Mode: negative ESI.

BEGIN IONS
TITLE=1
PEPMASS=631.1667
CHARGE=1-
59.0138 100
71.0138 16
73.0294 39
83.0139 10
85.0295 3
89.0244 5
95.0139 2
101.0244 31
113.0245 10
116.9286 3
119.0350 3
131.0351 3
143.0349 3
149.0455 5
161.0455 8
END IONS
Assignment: Likely formula C29H30O13 ([M+HCOO]-, ion C30H31O15-). CE 27.5.
Possible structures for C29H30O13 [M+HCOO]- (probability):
Phyllanthostatin A, COc1cc2cc(COC(C)=O)c(C(=O)OC3OC(CO)C(O)C(O)C3O)c(-c3ccc4c(c3)OCO4)c2cc1OC (0.49)
something else (0.51)

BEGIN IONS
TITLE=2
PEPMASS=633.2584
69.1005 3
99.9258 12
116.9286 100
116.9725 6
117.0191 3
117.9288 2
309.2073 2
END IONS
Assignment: No confident match or formula. CE 27.5.

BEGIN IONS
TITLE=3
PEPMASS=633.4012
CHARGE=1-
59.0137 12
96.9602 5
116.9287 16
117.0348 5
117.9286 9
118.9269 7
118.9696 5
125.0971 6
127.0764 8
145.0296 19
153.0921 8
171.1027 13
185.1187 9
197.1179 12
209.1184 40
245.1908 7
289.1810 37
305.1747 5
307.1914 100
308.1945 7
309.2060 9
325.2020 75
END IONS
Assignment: Tentative composition C36H57O9-. CE 27.5.

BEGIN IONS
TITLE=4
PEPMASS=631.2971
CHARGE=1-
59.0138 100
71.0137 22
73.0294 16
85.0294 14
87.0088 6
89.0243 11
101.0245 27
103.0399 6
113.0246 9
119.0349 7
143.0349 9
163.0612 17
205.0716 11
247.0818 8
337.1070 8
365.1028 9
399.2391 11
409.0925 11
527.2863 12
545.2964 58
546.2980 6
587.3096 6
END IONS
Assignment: Likely formula C30H48O14 ([M-H]-, ion C30H47O14-). CE 27.5.

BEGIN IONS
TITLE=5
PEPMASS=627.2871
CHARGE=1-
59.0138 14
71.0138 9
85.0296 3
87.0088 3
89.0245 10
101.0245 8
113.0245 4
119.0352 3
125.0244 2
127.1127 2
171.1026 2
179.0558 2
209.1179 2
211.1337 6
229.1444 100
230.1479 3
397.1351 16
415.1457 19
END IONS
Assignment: Ion formula C27H47O16-; adduct and structure open. CE 27.5.

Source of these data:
Study organism: Rostellularia procumbens
Acquired on: Q Exactive
Project: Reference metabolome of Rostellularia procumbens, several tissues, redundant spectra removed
